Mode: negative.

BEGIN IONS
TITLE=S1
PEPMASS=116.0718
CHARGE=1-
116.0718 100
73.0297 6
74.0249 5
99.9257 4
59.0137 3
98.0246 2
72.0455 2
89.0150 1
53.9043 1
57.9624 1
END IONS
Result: The ion is C5H10NO2-. Confidence 1.00. Retention time: 1 s. CE 40.
Peak assignments: m/z 116.0718 C5H10NO2- precursor; m/z 74.0249 C2H4NO2- (loss of C3H6); m/z 73.0297 C3H5O2- (loss of C2H5N); m/z 72.0455 C3H6NO- (loss of C2H4O); m/z 59.0137 C2H3O2- (loss of C3H7N)

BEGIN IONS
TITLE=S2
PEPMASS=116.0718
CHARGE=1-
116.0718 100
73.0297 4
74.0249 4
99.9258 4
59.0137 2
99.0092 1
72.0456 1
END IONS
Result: The ion is C5H10NO2-. Confidence 1.00. Retention time: 11 s. CE 40.
Peak assignments: m/z 116.0718 C5H10NO2- precursor; m/z 74.0249 C2H4NO2- (loss of C3H6); m/z 73.0297 C3H5O2- (loss of C2H5N); m/z 72.0456 C3H6NO- (loss of C2H4O); m/z 59.0137 C2H3O2- (loss of C3H7N)

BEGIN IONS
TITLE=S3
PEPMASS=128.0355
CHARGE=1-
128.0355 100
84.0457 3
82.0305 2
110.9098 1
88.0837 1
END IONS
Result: The ion is C5H6NO3-. Confidence 1.00. Retention time: 13 s. CE 40.
Peak assignments: m/z 128.0355 C5H6NO3- precursor; m/z 84.0457 C4H6NO- (loss of CO2); m/z 82.0305 C4H4NO- (loss of CH2O2)

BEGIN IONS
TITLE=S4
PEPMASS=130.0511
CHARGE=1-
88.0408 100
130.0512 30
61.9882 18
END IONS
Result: The ion is C5H8NO3-. Confidence 0.99. Retention time: 50 s. CE 40.
Peak assignments: m/z 130.0512 C5H8NO3- precursor; m/z 88.0408 C3H6NO2- (loss of C2H2O)

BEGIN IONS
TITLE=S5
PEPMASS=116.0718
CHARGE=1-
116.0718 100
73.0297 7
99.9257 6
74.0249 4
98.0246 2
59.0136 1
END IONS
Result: The ion is C5H10NO2-. Confidence 1.00. Retention time: 65 s. CE 40.
Peak assignments: m/z 116.0718 C5H10NO2- precursor; m/z 74.0249 C2H4NO2- (loss of C3H6); m/z 73.0297 C3H5O2- (loss of C2H5N); m/z 59.0136 C2H3O2- (loss of C3H7N)

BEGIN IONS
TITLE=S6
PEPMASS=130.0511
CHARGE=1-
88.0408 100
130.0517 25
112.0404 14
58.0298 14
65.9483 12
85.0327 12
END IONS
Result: The ion is C5H8NO3-. Confidence 1.00. Retention time: 94 s. CE 40.
Peak assignments: m/z 130.0517 C5H8NO3- precursor; m/z 112.0404 C5H6NO2- (loss of H2O); m/z 88.0408 C3H6NO2- (loss of C2H2O); m/z 58.0298 C2H4NO- (loss of C3H4O2)

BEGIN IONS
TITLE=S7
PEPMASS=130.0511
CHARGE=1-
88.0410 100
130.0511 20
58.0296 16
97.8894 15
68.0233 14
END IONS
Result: The ion is C5H8NO3-. Confidence 0.93. Retention time: 115 s. CE 40.
Peak assignments: m/z 130.0511 C5H8NO3- precursor; m/z 88.0410 C3H6NO2- (loss of C2H2O); m/z 58.0296 C2H4NO- (loss of C3H4O2)

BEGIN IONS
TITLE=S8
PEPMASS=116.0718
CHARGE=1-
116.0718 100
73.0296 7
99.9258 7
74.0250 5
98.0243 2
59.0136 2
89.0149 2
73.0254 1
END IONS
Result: The ion is C5H10NO2-. Confidence 0.92. Retention time: 140 s. CE 40.
Peak assignments: m/z 116.0718 C5H10NO2- precursor; m/z 74.0250 C2H4NO2- (loss of C3H6); m/z 73.0296 C3H5O2- (loss of C2H5N); m/z 59.0136 C2H3O2- (loss of C3H7N)

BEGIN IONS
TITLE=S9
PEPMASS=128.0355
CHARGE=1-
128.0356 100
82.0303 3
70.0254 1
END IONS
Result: The ion is C5H6NO3-. Confidence 1.00. Retention time: 142 s. CE 40.
Peak assignments: m/z 128.0356 C5H6NO3- precursor; m/z 82.0303 C4H4NO- (loss of CH2O2)

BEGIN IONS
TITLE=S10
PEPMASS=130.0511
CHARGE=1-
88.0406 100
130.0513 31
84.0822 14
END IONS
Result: The ion is C5H8NO3-. Confidence 0.99. Retention time: 148 s. CE 40.
Peak assignments: m/z 130.0513 C5H8NO3- precursor; m/z 88.0406 C3H6NO2- (loss of C2H2O)

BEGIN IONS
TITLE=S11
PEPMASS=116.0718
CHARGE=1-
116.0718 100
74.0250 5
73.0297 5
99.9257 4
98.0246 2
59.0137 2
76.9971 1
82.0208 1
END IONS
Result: The ion is C5H10NO2-. Class: Carboxylic acids and derivatives. Confidence 1.00. Retention time: 151 s. CE 40.
Peak assignments: m/z 116.0718 C5H10NO2- precursor; m/z 74.0250 C2H4NO2- (loss of C3H6); m/z 73.0297 C3H5O2- (loss of C2H5N); m/z 59.0137 C2H3O2- (loss of C3H7N)

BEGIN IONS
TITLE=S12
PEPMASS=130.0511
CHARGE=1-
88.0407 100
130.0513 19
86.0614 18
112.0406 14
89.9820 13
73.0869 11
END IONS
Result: The ion is C5H8NO3-. Confidence 1.00. Retention time: 158 s. CE 40.
Peak assignments: m/z 130.0513 C5H8NO3- precursor; m/z 112.0406 C5H6NO2- (loss of H2O); m/z 88.0407 C3H6NO2- (loss of C2H2O); m/z 86.0614 C4H8NO- (loss of CO2)

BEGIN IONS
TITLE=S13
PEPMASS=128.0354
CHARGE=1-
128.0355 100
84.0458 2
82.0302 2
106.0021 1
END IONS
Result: The ion is C5H6NO3-. Confidence 1.00. Retention time: 174 s. CE 40.
Peak assignments: m/z 128.0355 C5H6NO3- precursor; m/z 84.0458 C4H6NO- (loss of CO2); m/z 82.0302 C4H4NO- (loss of CH2O2)

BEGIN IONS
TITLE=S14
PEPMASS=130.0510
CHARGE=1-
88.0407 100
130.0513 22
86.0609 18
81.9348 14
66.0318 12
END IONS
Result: The ion is C5H8NO3-. Confidence 0.90. Retention time: 180 s. CE 40.
Peak assignments: m/z 130.0513 C5H8NO3- precursor; m/z 88.0407 C3H6NO2- (loss of C2H2O); m/z 86.0609 C4H8NO- (loss of CO2)

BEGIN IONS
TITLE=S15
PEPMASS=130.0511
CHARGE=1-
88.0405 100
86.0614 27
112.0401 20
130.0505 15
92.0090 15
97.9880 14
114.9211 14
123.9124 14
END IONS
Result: The ion is C5H8NO3-. Class: Carboxylic acids and derivatives. Confidence 1.00. Retention time: 202 s. CE 40.
Peak assignments: m/z 130.0505 C5H8NO3- precursor; m/z 112.0401 C5H6NO2- (loss of H2O); m/z 88.0405 C3H6NO2- (loss of C2H2O); m/z 86.0614 C4H8NO- (loss of CO2)

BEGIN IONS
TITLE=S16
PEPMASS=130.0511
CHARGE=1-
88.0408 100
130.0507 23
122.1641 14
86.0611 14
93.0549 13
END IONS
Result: The ion is C5H8NO3-. Confidence 0.92. Retention time: 213 s. CE 40.
Peak assignments: m/z 130.0507 C5H8NO3- precursor; m/z 88.0408 C3H6NO2- (loss of C2H2O); m/z 86.0611 C4H8NO- (loss of CO2)

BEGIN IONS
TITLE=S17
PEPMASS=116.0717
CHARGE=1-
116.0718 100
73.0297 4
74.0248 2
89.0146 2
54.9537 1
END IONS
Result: The ion is C5H10NO2-. Confidence 0.96. Retention time: 227 s. CE 40.
Peak assignments: m/z 116.0718 C5H10NO2- precursor; m/z 74.0248 C2H4NO2- (loss of C3H6); m/z 73.0297 C3H5O2- (loss of C2H5N)

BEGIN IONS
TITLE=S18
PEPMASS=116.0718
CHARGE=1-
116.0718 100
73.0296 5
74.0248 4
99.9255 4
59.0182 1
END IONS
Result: The ion is C5H10NO2-. Confidence 1.00. Retention time: 239 s. CE 40.
Peak assignments: m/z 116.0718 C5H10NO2- precursor; m/z 74.0248 C2H4NO2- (loss of C3H6); m/z 73.0296 C3H5O2- (loss of C2H5N)

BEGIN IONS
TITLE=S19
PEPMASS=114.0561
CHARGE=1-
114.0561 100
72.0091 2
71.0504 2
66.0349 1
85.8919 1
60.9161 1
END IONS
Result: The ion is C5H8NO2-. Confidence 0.90. Retention time: 245 s. CE 40.
Peak assignments: m/z 114.0561 C5H8NO2- precursor; m/z 72.0091 C2H2NO2- (loss of C3H6); m/z 71.0504 C4H7O- (loss of HNCO); m/z 66.0349 C4H4N- (loss of CH4O2)

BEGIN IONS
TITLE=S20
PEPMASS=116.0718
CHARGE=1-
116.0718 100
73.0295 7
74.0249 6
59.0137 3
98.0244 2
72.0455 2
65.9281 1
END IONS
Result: The ion is C5H10NO2-. Class: Carboxylic acids and derivatives. Confidence 1.00. Retention time: 250 s. CE 40.
Peak assignments: m/z 116.0718 C5H10NO2- precursor; m/z 74.0249 C2H4NO2- (loss of C3H6); m/z 73.0295 C3H5O2- (loss of C2H5N); m/z 72.0455 C3H6NO- (loss of C2H4O); m/z 59.0137 C2H3O2- (loss of C3H7N)

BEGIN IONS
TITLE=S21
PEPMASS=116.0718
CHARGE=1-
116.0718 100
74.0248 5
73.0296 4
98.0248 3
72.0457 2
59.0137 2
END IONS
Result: The ion is C5H10NO2-. Class: Carboxylic acids and derivatives. Confidence 1.00. Retention time: 274 s. CE 40.
Peak assignments: m/z 116.0718 C5H10NO2- precursor; m/z 74.0248 C2H4NO2- (loss of C3H6); m/z 73.0296 C3H5O2- (loss of C2H5N); m/z 72.0457 C3H6NO- (loss of C2H4O); m/z 59.0137 C2H3O2- (loss of C3H7N)

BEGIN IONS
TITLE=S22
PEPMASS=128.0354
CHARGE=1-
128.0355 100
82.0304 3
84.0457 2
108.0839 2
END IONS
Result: The ion is C5H6NO3-. Confidence 1.00. Retention time: 275 s. CE 40.
Peak assignments: m/z 128.0355 C5H6NO3- precursor; m/z 84.0457 C4H6NO- (loss of CO2); m/z 82.0304 C4H4NO- (loss of CH2O2)

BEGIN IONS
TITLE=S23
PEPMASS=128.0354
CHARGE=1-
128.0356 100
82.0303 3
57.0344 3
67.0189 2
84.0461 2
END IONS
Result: The ion is C5H6NO3-. Class: Carboxylic acids and derivatives. Confidence 1.00. Retention time: 287 s. CE 40.
Peak assignments: m/z 128.0356 C5H6NO3- precursor; m/z 84.0461 C4H6NO- (loss of CO2); m/z 82.0303 C4H4NO- (loss of CH2O2); m/z 67.0189 C4H3O- (loss of CH3NO2); m/z 57.0344 C3H5O- (loss of C2HNO2)

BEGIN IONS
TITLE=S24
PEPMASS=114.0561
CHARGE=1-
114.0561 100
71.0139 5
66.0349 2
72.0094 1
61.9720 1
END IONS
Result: Likely formula C5H9NO2 ([M-H]-, ion C5H8NO2-). Confidence 0.98. Retention time: 291 s. CE 40.
Ranked candidates for C5H9NO2 [M-H]-: 4-methylazetidine-2-carboxylic acid, CC1CC(C(=O)O)N1 (5%); Allylglycine, C=CCC(N)C(=O)O (5%); Proline, O=C(O)C1CCCN1 (5%); none of these (85%)
Peak assignments: m/z 114.0561 C5H8NO2- precursor; m/z 72.0094 C2H2NO2- (loss of C3H6); m/z 71.0139 C3H3O2- (loss of C2H5N); m/z 66.0349 C4H4N- (loss of CH4O2)

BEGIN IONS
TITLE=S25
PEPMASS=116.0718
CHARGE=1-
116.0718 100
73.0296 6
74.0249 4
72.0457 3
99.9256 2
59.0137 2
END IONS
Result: The ion is C5H10NO2-. Confidence 1.00. Retention time: 297 s. CE 40.
Peak assignments: m/z 116.0718 C5H10NO2- precursor; m/z 74.0249 C2H4NO2- (loss of C3H6); m/z 73.0296 C3H5O2- (loss of C2H5N); m/z 72.0457 C3H6NO- (loss of C2H4O); m/z 59.0137 C2H3O2- (loss of C3H7N)

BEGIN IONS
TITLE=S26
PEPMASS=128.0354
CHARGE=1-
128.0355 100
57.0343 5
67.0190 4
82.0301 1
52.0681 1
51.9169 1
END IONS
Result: The ion is C5H6NO3-. Confidence 0.95. Retention time: 299 s. CE 40.
Peak assignments: m/z 128.0355 C5H6NO3- precursor; m/z 82.0301 C4H4NO- (loss of CH2O2); m/z 67.0190 C4H3O- (loss of CH3NO2); m/z 57.0343 C3H5O- (loss of C2HNO2)

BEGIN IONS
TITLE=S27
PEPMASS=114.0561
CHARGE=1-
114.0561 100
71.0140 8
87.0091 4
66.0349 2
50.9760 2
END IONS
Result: Likely formula C5H9NO2 ([M-H]-, ion C5H8NO2-). Confidence 0.97. Retention time: 303 s. CE 40.
Ranked candidates for C5H9NO2 [M-H]-: 3-aminocyclobutane-1-carboxylic acid, NC1CC(C(=O)O)C1 (12%); 4-methylazetidine-2-carboxylic acid, CC1CC(C(=O)O)N1 (8%); Proline, O=C(O)C1CCCN1 (6%); 1-methylazetidine-2-carboxylic acid, CN1CCC1C(=O)O (4%); none of these (70%)
Peak assignments: m/z 114.0561 C5H8NO2- precursor; m/z 71.0140 C3H3O2- (loss of C2H5N); m/z 66.0349 C4H4N- (loss of CH4O2)

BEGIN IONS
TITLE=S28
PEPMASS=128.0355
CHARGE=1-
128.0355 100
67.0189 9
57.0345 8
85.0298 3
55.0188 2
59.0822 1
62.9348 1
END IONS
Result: The ion is C5H6NO3-. Confidence 1.00. Retention time: 310 s. CE 40.
Peak assignments: m/z 128.0355 C5H6NO3- precursor; m/z 85.0298 C4H5O2- (loss of HNCO); m/z 67.0189 C4H3O- (loss of CH3NO2); m/z 57.0345 C3H5O- (loss of C2HNO2); m/z 55.0188 C3H3O- (loss of C2H3NO2)

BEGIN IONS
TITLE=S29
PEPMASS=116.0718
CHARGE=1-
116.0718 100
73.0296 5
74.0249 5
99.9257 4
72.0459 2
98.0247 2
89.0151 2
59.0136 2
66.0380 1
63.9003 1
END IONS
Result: The ion is C5H10NO2-. Class: Carboxylic acids and derivatives. Confidence 1.00. Retention time: 320 s. CE 40.
Peak assignments: m/z 116.0718 C5H10NO2- precursor; m/z 74.0249 C2H4NO2- (loss of C3H6); m/z 73.0296 C3H5O2- (loss of C2H5N); m/z 72.0459 C3H6NO- (loss of C2H4O); m/z 59.0136 C2H3O2- (loss of C3H7N)

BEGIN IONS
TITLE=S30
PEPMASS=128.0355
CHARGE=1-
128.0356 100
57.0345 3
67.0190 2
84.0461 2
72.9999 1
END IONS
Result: The ion is C5H6NO3-. Confidence 0.95. Retention time: 322 s. CE 40.
Peak assignments: m/z 128.0356 C5H6NO3- precursor; m/z 84.0461 C4H6NO- (loss of CO2); m/z 67.0190 C4H3O- (loss of CH3NO2); m/z 57.0345 C3H5O- (loss of C2HNO2)

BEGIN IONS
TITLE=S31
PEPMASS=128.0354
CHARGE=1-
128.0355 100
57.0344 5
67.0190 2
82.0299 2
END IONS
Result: The ion is C5H6NO3-. Confidence 1.00. Retention time: 333 s. CE 40.
Peak assignments: m/z 128.0355 C5H6NO3- precursor; m/z 82.0299 C4H4NO- (loss of CH2O2); m/z 67.0190 C4H3O- (loss of CH3NO2); m/z 57.0344 C3H5O- (loss of C2HNO2)

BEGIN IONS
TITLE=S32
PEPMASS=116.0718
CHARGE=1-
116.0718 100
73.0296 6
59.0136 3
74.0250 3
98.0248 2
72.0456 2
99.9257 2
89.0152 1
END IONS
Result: The ion is C5H10NO2-. Confidence 1.00. Retention time: 343 s. CE 40.
Peak assignments: m/z 116.0718 C5H10NO2- precursor; m/z 74.0250 C2H4NO2- (loss of C3H6); m/z 73.0296 C3H5O2- (loss of C2H5N); m/z 72.0456 C3H6NO- (loss of C2H4O); m/z 59.0136 C2H3O2- (loss of C3H7N)

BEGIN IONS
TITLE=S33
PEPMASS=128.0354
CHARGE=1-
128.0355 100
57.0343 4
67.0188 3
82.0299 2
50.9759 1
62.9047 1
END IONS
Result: The ion is C5H6NO3-. Confidence 0.95. Retention time: 345 s. CE 40.
Peak assignments: m/z 128.0355 C5H6NO3- precursor; m/z 82.0299 C4H4NO- (loss of CH2O2); m/z 67.0188 C4H3O- (loss of CH3NO2); m/z 57.0343 C3H5O- (loss of C2HNO2)

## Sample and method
Source: Mus musculus
Mass spectrometer: Thermo Q Exactive Orbitrap
This injection: material: tumor interstitial fluid (pancreatic ductal adenocarcinoma); time: 2 hours after treatment; treatment: vehicle (saline, oral gavage); chromatography: HILIC; XBridge Amide (100 x 4.6mm,3.5um)
Data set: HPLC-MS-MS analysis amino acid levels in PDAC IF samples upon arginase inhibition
